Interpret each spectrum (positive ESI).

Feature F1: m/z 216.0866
strong (>30%): 216.0867 [precursor] 126.0551 [C6H8NO2+ (loss of C3H6O3)] 120.0446 [C7H6NO+ (loss of C2H8O4)]
medium (5-30%): 198.0760 [C9H12NO4+ (loss of H2O)] 193.0024 180.0655 [C9H10NO3+ (loss of 2 H2O)] 166.0500 [C8H8NO3+ (loss of CH6O2)] 160.9758 152.0706 [C8H10NO2+ (loss of CH2O2 + H2O)] 148.0392 [C8H6NO2+ (loss of CH8O3)] 142.9653 138.0549 [C7H8NO2+ (loss of C2H6O3)] 116.9861 112.0396 [C5H6NO2+] 111.0444 [C6H7O2+] 110.0605 [C6H8NO+] 98.9756 94.0292 [C5H4NO+] 92.0501 [C6H6N+] 72.0815 [C4H10N+] 65.0394 [C5H5+] 56.9656
Which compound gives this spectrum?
Likely formula C9H13NO5 ([M+H]+, ion C9H14NO5+). Estimated probability 0.92. Collision energy 27.5.

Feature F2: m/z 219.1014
strong (>30%): 219.1015 [precursor] 201.0910 [C13H13O2+ (loss of H2O)] 189.0910 [C12H13O2+ (loss of CH2O)] 174.0676 [C11H10O2+•] 141.0698 [C11H9+ (loss of C2H6O3)] 131.0856 [C10H11+ (loss of C3H4O3)] 129.0700 [C10H9+ (loss of C3H6O3)]
medium (5-30%): 203.1430 191.1068 [C12H15O2+ (loss of CO)] 186.0675 [C12H10O2+•] 175.0753 [C11H11O2+ (loss of C2H4O)] 170.0729 169.0648 [C12H9O+ (loss of CH6O2)] 159.0805 [C11H11O+ (loss of C2H4O2)] 158.0727 [C11H10O+•] 157.0648 [C11H9O+ (loss of C2H6O2)] 145.0647 [C10H9O+ (loss of C3H6O2)] 133.1013 [C10H13+ (loss of C3H2O3)] 131.0492 [C9H7O+ (loss of C4H8O2)] 128.0624 115.0545 [C9H7+] 91.0547 [C7H7+]
Best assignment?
Ion formula C13H15O3+; adduct and structure open. Estimated probability 1.00. Collision energy 27.5.

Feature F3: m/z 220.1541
strong (>30%): 158.1176 [C8H16NO2+ (loss of C2H6O2)] 98.0605 [C5H8NO+]
medium (5-30%): 220.1545 [precursor] 204.1466 202.1437 [C10H20NO3+ (loss of H2O)] 140.1069 [C8H14NO+ (loss of C2H8O3)] 87.0446 [C4H7O2+] 86.0606 [C4H8NO+] 72.0815 [C4H10N+]
weak (<5%): 205.1585 175.0864 158.0599 147.0442 146.0602 130.0649 107.0494 81.0705 [C6H9+] 70.0657 69.0344 60.0452 [C2H6NO+] 56.9656 55.0551
Which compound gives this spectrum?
Likely formula C10H21NO4 ([M+H]+, ion C10H22NO4+). Estimated probability 0.97. Collision energy 27.5.

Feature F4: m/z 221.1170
strong (>30%): 177.0910 [C11H13O2+ (loss of C2H4O)]
medium (5-30%): 162.0675
weak (<5%): 178.0945 175.0756 145.0654 143.0857 128.0621 117.0701 [C9H9+] 115.0543
Annotation?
Ion formula C13H17O3+; adduct and structure open. Estimated probability 1.00. Collision energy 27.5.

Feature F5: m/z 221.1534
strong (>30%): 221.1535 [precursor] 137.0961 [C9H13O+ (loss of C5H8O)] 137.0596 [C8H9O2+ (loss of C6H12)] 133.1012 [C10H13+ (loss of C4H8O2)] 123.0807 [C8H11O+ (loss of C6H10O)] 121.1013 [C9H13+] 119.0857 [C9H11+] 109.1015 [C8H13+] 109.0651 [C7H9O+] 105.0702 [C8H9+] 95.0860 [C7H11+] 83.0498 [C5H7O+] 81.0706 [C6H9+] 79.0549 [C6H7+] 69.0343 [C4H5O+] 55.0551 [C4H7+]
medium (5-30%): 151.0755 [C9H11O2+ (loss of C5H10)] 111.0808 [C7H11O+] 107.0858 [C8H11+] 93.0704 [C7H9+] 91.0548 [C7H7+] 67.0550 [C5H7+]
Identity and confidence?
Ion formula C14H21O2+; adduct and structure open. Estimated probability 1.00. Collision energy 27.5.

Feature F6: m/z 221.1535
strong (>30%): 221.1538 [precursor] 165.0911 [C10H13O2+ (loss of C4H8)] 161.1325 [C12H17+ (loss of C2H4O2)] 151.1118 [C10H15O+ (loss of C4H6O)] 147.1169 [C11H15+ (loss of C3H6O2)] 147.0440 133.1013 [C10H13+ (loss of C4H8O2)] 121.1014 [C9H13+] 119.0858 [C9H11+] 109.1015 [C8H13+] 107.0859 [C8H11+] 105.0703 [C8H9+] 95.0861 [C7H11+] 93.0705 [C7H9+] 91.0547 [C7H7+] 81.0706 [C6H9+] 79.0549 [C6H7+] 67.0550 [C5H7+]
medium (5-30%): 177.0910 [C11H13O2+ (loss of C3H8)] 119.0495 [C8H7O+] 83.0498 [C5H7O+] 69.0706 [C5H9+]
What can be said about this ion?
Ion formula C14H21O2+; adduct and structure open. Estimated probability 1.00. Collision energy 27.5.

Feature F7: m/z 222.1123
strong (>30%): 147.0440 [C9H7O2+ (loss of C3H9NO)]
medium (5-30%): 191.0701 [C11H11O3+ (loss of CH5N)] 119.0493 [C8H7O+] 91.0547 [C7H7+] 58.0660 [C3H8N+]
weak (<5%): 222.1129 [precursor] 76.0764 [C3H10NO+]
What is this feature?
Ion formula C12H16NO3+; adduct and structure open. Estimated probability 0.99. Collision energy 27.5.
Structure candidates for C12H16NO3 [M]+, most likely first: 0.15 C[N+](C)(C)OC(=O)C=Cc1ccc(O)cc1 (in silico); 0.85 none of these

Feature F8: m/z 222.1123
strong (>30%): 222.1124 [precursor] 163.0753 [C10H11O2+ (loss of C2H5NO)] 131.0492 [C9H7O+ (loss of C3H9NO2)] 103.0546 [C8H7+]
medium (5-30%): 216.9998 207.0887 190.0859 [C11H12NO2+ (loss of CH4O)] 189.0784 180.1020 [C10H14NO2+ (loss of C2H2O)] 176.0701 [C10H10NO2+ (loss of C2H6O)] 137.0597 [C8H9O2+ (loss of C4H7NO)] 56.9655
weak (<5%): 204.1024 174.9857 161.0835 156.9749 148.0757 [C9H10NO+ (loss of C3H6O2)] 98.9757 97.0288 95.0496 91.0546 60.0451
What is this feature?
Ion formula C12H16NO3+; adduct and structure open. Estimated probability 0.99. Collision energy 27.5.
Structure candidates for C12H15NO3 [M+H]+, most likely first: 0.28 N-[3-(4-hydroxy-3-methoxyphenyl)prop-2-enyl]acetamide, COc1cc(C=CCNC(C)=O)ccc1O; 0.72 none of these

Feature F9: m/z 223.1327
strong (>30%): 223.1331 [precursor] 205.1220 [C13H17O2+ (loss of H2O)] 159.1169 [C12H15+ (loss of CH2O2 + H2O)] 149.0962 [C10H13O+ (loss of C3H6O2)] 121.1014 [C9H13+] 121.0651 [C8H9O+] 119.0857 [C9H11+] 107.0858 [C8H11+] 105.0703 [C8H9+] 95.0497 [C6H7O+] 93.0704 [C7H9+] 91.0547 [C7H7+]
medium (5-30%): 187.1116 [C13H15O+ (loss of 2 H2O)] 177.1275 [C12H17O+ (loss of CH2O2)] 175.1118 [C12H15O+ (loss of CH4O2)] 163.1118 [C11H15O+ (loss of C2H4O2)] 109.0653 [C7H9O+] 98.9758 83.0499 [C5H7O+] 79.0549 [C6H7+] 69.0342 [C4H5O+] 67.0551 [C5H7+]
Which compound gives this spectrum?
Ion formula C13H19O3+; adduct and structure open. Estimated probability 1.00. Collision energy 27.5.

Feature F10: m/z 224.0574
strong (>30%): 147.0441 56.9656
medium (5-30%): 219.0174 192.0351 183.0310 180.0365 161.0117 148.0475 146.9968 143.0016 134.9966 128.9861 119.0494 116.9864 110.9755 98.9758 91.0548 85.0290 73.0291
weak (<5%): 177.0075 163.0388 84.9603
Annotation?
No annotation. Collision energy 27.5.

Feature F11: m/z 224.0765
strong (>30%): 189.0391 [C7H9O6+ (loss of H2O + NH3)] 161.0445 [C6H9O5+ (loss of CH5NO2)] 157.0132 [C6H5O5+ (loss of CH9NO2)] 129.0181 [C5H5O4+ (loss of C2H9NO3)] 119.0197 115.0393 [C5H7O3+] 113.0237 [C5H5O3+] 101.0236 [C4H5O3+] 71.0136 [C3H3O2+] 69.0343 [C4H5O+] 57.0342 [C3H5O+] 56.9655
medium (5-30%): 201.0250 143.0344 [C6H7O4+ (loss of CH7NO3)] 87.0447 [C4H7O2+] 85.0289 [C4H5O2+] 84.0451 73.0294 [C3H5O2+] 61.0291 [C2H5O2+] 60.0453 55.0867 55.0189
What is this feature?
Likely formula C7H10O7 ([M+NH4]+, ion C7H14NO7+). Estimated probability 0.95. Collision energy 27.5.

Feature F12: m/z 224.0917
strong (>30%): 164.0706 [C9H10NO2+ (loss of C2H4O2)] 150.0550 [C8H8NO2+ (loss of C3H6O2)] 132.0445 [C8H6NO+ (loss of C3H8O3)]
medium (5-30%): 153.0182 [C7H5O4+ (loss of C4H9N)] 149.0472 133.0285 [C8H5O2+ (loss of C3H9NO2)] 104.0499 [C7H6N+]
weak (<5%): 224.0916 [precursor] 207.0656 206.0809 197.0277 177.0488 147.0442 146.9968 136.0756 121.0525 105.0339 95.0495 93.0705 91.0546 69.9923 56.9656
Annotation?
Likely formula C11H13NO4 ([M+H]+, ion C11H14NO4+). Estimated probability 0.84. Collision energy 27.5.

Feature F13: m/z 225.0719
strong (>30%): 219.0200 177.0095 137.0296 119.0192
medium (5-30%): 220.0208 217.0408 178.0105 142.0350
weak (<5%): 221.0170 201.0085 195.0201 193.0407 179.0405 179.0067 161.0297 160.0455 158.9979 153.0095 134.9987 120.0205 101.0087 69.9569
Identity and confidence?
No confident match or formula. Collision energy 27.5.

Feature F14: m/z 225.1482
strong (>30%): 207.1379 [C13H19O2+ (loss of H2O)] 189.1273 [C13H17O+ (loss of 2 H2O)] 149.0961 [C10H13O+ (loss of C3H8O2)] 123.0806 [C8H11O+] 105.0703 [C8H9+] 95.0859 [C7H11+]
medium (5-30%): 225.1481 [precursor] 177.0493 171.1167 [C13H15+ (loss of 3 H2O)] 165.1279 161.1326 [C12H17+ (loss of CH2O2 + H2O)] 151.0753 147.1169 [C11H15+ (loss of C2H6O3)] 133.0648 121.1012 [C9H13+] 119.0856 [C9H11+] 109.0652 [C7H9O+] 107.0859 [C8H11+] 93.0704 [C7H9+] 83.0497 [C5H7O+] 81.0705 [C6H9+] 56.9656
Annotation?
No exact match. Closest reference: FA 18:2;O3 ([M+H-2H2O]+ 293.2111), shifted by -68.0626 (-C5H8). That gives C13H21O3+. The scaffold is a hypothesis. Collision energy 27.5.

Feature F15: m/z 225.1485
strong (>30%): 179.1430 [C12H19O+ (loss of CH2O2)] 161.1325 [C12H17+ (loss of CH2O2 + H2O)] 135.1169 [C10H15+ (loss of C3H6O3)] 109.1014 [C8H13+] 107.0858 [C8H11+] 95.0860 [C7H11+] 81.0704 [C6H9+]
medium (5-30%): 225.1482 [precursor] 207.1380 [C13H19O2+ (loss of H2O)] 151.1483 [C11H19+ (loss of C2H2O3)] 147.1167 [C11H15+ (loss of C2H6O3)] 123.0807 [C8H11O+] 121.1014 [C9H13+] 120.0558 119.0858 [C9H11+] 107.0494 [C7H7O+] 105.0702 [C8H9+] 93.0705 [C7H9+] 79.0549 [C6H7+] 69.0706 [C5H9+] 67.0550 [C5H7+] 55.0551 [C4H7+]
Which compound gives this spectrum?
Ion formula C13H21O3+; adduct and structure open. Estimated probability 1.00. Collision energy 27.5.

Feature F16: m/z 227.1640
strong (>30%): 209.1540 [C13H21O2+ (loss of H2O)] 191.1437 [C13H19O+ (loss of 2 H2O)] 171.0491 163.1481 [C12H19+ (loss of CH2O2 + H2O)] 149.0962 [C10H13O+ (loss of C3H10O2)] 133.1018 [C10H13+ (loss of C3H10O3)] 121.1014 [C9H13+] 116.9863 109.1013 [C8H13+] 107.0859 [C8H11+] 105.0703 [C8H9+] 98.9758 97.0288 [C5H5O2+] 95.0861 [C7H11+] 93.0704 [C7H9+] 85.0292 [C4H5O2+] 81.0705 [C6H9+] 69.0706 [C5H9+] 69.0343 [C4H5O+]
medium (5-30%): 149.1325 [C11H17+ (loss of C2H6O3)] 123.0805 [C8H11O+] 121.0650 [C8H9O+]
Identity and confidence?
Likely formula C13H22O3 ([M+H]+, ion C13H23O3+). Estimated probability 0.99. Collision energy 27.5.
Structure candidates for C13H22O3 [M+H]+, most likely first: 0.19 CC1=CC(O)CC(C)(C)C1(O)C=CC(C)O; 0.81 none of these

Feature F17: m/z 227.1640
strong (>30%): 149.0962 [C10H13O+ (loss of C3H10O2)] 131.0856 [C10H11+ (loss of C3H12O3)] 121.1014 [C9H13+] 109.1015 [C8H13+] 107.0859 [C8H11+] 105.0703 [C8H9+] 99.0445 [C5H7O2+] 95.0860 [C7H11+] 93.0704 [C7H9+] 85.0654 [C5H9O+] 81.0705 [C6H9+] 79.0549 [C6H7+] 71.0499 [C4H7O+] 69.0706 [C5H9+] 67.0551 [C5H7+]
medium (5-30%): 191.1429 [C13H19O+ (loss of 2 H2O)] 191.1065 173.1326 [C13H17+ (loss of 3 H2O)] 151.1117 [C10H15O+ (loss of C3H8O2)] 125.0962 [C8H13O+] 91.0547 [C7H7+] 69.0343 [C4H5O+]
Annotation?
Likely formula C13H22O3 ([M+H]+, ion C13H23O3+). Estimated probability 0.92. Collision energy 27.5.

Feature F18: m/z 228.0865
strong (>30%): 228.0865 [precursor] 151.0389 [C8H7O3+ (loss of C2H7NO2)] 150.0550 [C8H8NO2+ (loss of C2H6O3)] 123.0442 [C7H7O2+] 122.0602 [C7H8NO+] 95.0496 [C6H7O+]
medium (5-30%): 168.0654 [C8H10NO3+ (loss of C2H4O2)] 133.0285 [C8H5O2+ (loss of C2H9NO3)] 109.0289 [C6H5O2+] 107.0495 [C7H7O+] 105.0339 [C7H5O+] 94.0656 [C6H8N+] 79.0550 [C6H7+] 67.0550 [C5H7+]
weak (<5%): 158.0810 124.0395 [C6H6NO2+] 112.0396 108.0448 84.0448 81.0341 71.0384 53.0393
What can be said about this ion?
Ion formula C10H14NO5+; adduct and structure open. Estimated probability 0.99. Collision energy 27.5.

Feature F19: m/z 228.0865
strong (>30%): 151.0389 [C8H7O3+ (loss of C2H7NO2)] 123.0443 [C7H7O2+] 95.0496 [C6H7O+]
medium (5-30%): 228.0867 [precursor] 168.0650 [C8H10NO3+ (loss of C2H4O2)] 153.0183 [C7H5O4+ (loss of C3H9NO)] 122.0602 111.0444 [C6H7O2+] 109.0287 [C6H5O2+] 107.0495 [C7H7O+] 86.0967 76.0762 69.0706 [C5H9+] 67.0550 [C5H7+] 58.0660 56.9655 55.0186 [C3H3O+]
weak (<5%): 205.9884 150.0549 [C8H8NO2+ (loss of C2H6O3)] 133.0276 [C8H5O2+ (loss of C2H9NO3)] 105.0336 [C7H5O+] 71.0498 [C4H7O+]
What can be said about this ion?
Ion formula C10H14NO5+; adduct and structure open. Estimated probability 0.99. Collision energy 27.5.

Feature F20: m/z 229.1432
strong (>30%): 109.1015 [C8H13+] 67.0550 [C5H7+]
medium (5-30%): 229.1432 [precursor] 173.1174 [C9H17O3+ (loss of C3H4O)] 119.0856 [C9H11+] 95.0859 [C7H11+] 91.0548 [C7H7+] 83.0863 [C6H11+] 81.0705 [C6H9+] 59.0500 [C3H7O+] 57.0344 [C3H5O+] 55.0550 [C4H7+]
weak (<5%): 155.1070 137.0963 111.0808 107.0860 93.0704 85.0653 79.0547 71.0498 [C4H7O+] 69.0706 57.0706
Annotation?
Likely formula C12H20O4 ([M+H]+, ion C12H21O4+). Estimated probability 0.96. Collision energy 27.5.

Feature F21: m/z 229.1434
strong (>30%): 109.1015 [C8H13+] 67.0551 [C5H7+]
medium (5-30%): 229.1431 [precursor] 173.1174 [C9H17O3+ (loss of C3H4O)] 119.0857 [C9H11+] 95.0859 [C7H11+] 93.0703 [C7H9+] 91.0548 [C7H7+] 83.0862 [C6H11+] 81.0706 [C6H9+] 57.0344 [C3H5O+] 55.0550 [C4H7+]
weak (<5%): 155.1061 137.0963 111.0805 110.1050 107.0861 85.0653 [C5H9O+] 79.0550 71.0499 59.0498 [C3H7O+] 57.0708
Annotation?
Likely formula C12H20O4 ([M+H]+, ion C12H21O4+). Estimated probability 0.96. Collision energy 27.5.

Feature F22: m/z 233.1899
strong (>30%): 233.1899 [precursor] 215.1795 [C16H23+ (loss of H2O)] 133.1012 [C10H13+] 131.0856 [C10H11+] 121.1014 [C9H13+] 107.0859 [C8H11+] 95.0860 [C7H11+] 93.0704 [C7H9+] 91.0547 [C7H7+] 81.0705 [C6H9+] 79.0549 [C6H7+] 67.0550 [C5H7+]
medium (5-30%): 173.1325 [C13H17+ (loss of C3H8O)] 159.1169 [C12H15+ (loss of C4H10O)] 147.1169 [C11H15+ (loss of C5H10O)] 145.1012 [C11H13+ (loss of C5H12O)] 135.1168 [C10H15+ (loss of C6H10O)] 119.0857 [C9H11+] 117.0701 [C9H9+] 109.1015 [C8H13+] 105.0703 [C8H9+] 55.0550 [C4H7+]
What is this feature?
Ion formula C16H25O+; adduct and structure open. Estimated probability 1.00. Collision energy 27.5.

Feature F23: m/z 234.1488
strong (>30%): 234.1494 [precursor] 217.1224 [C14H17O2+ (loss of NH3)] 175.0755 [C11H11O2+ (loss of C3H9N)] 164.0706 [C9H10NO2+ (loss of C5H10)] 161.0598 [C10H9O2+ (loss of C4H11N)] 149.0599 [C9H9O2+ (loss of C5H11N)]
medium (5-30%): 214.0677 199.1120 [C14H15O+ (loss of H2O + NH3)] 184.0568 171.1169 [C13H15+ (loss of CH5NO2)] 162.0677 [C10H10O2+•] 157.0651 [C11H9O+ (loss of C3H11NO)] 148.0519 [C9H8O2+•] 147.0443 [C9H7O2+ (loss of C5H13N)] 143.0492 136.0618 131.0493 [C9H7O+] 129.0701 [C10H9+] 123.0442 [C7H7O2+] 115.0544 [C9H7+] 91.0547 [C7H7+] 69.0706 [C5H9+]
What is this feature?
Ion formula C14H20NO2+; adduct and structure open. Estimated probability 1.00. Collision energy 27.5.

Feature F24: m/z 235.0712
strong (>30%): 217.0608 [C11H9N2O3+ (loss of H2O)] 189.0661 [C10H9N2O2+ (loss of CH2O2)] 171.0552 [C10H7N2O+ (loss of CH2O2 + H2O)] 162.0549 [C9H8NO2+ (loss of C2H3NO2)]
medium (5-30%): 235.0728 [precursor] 207.0296 189.0190 179.1068 173.0709 [C10H9N2O+ (loss of CH2O3)] 161.0710 [C9H9N2O+ (loss of C2H2O3)] 155.0603 [C10H7N2+ (loss of CH4O4)] 153.0182 [C7H5O4+ (loss of C4H6N2)] 146.0599 [C9H8NO+ (loss of C2H3NO3)] 143.0603 [C9H7N2+ (loss of C2H4O4)] 134.0599 [C8H8NO+] 133.0756 [C8H9N2+] 133.0282 [C8H5O2+] 132.0443 [C8H6NO+] 105.0338 [C7H5O+] 58.0660 57.0707 56.9656
What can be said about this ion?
Likely formula C11H10N2O4 ([M+H]+, ion C11H11N2O4+). Estimated probability 0.82. Collision energy 27.5.

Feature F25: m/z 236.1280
strong (>30%): 147.0440 [C9H7O2+ (loss of C4H11NO)] 72.0815 [C4H10N+]
medium (5-30%): 236.1280 [precursor] 191.0702 [C11H11O3+ (loss of C2H7N)] 119.0494 [C8H7O+] 90.0919 [C4H12NO+]
weak (<5%): 148.0478 91.0547 [C7H7+] 70.0659
Annotation?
Likely formula C13H17NO3 ([M+H]+, ion C13H18NO3+). Likely class: Cinnamic acids and derivatives. Estimated probability 0.96. Collision energy 27.5.
Structure candidates for C13H17NO3 [M+H]+, most likely first: 0.14 CC(C)(CO)NC(=O)C=Cc1ccc(O)cc1; 0.11 CC(C)(N)COC(=O)C=Cc1ccc(O)cc1 (in silico); 0.07 N-(4-hydroxybutyl)-3-(4-hydroxyphenyl)prop-2-enamide, O=C(C=Cc1ccc(O)cc1)NCCCCO; 0.68 none of these

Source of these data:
Organism listed for the study: Cheniella glauca
MS platform: Q Exactive
Data set: Reference metabolome of Cheniella glauca, several tissues, redundant spectra removed
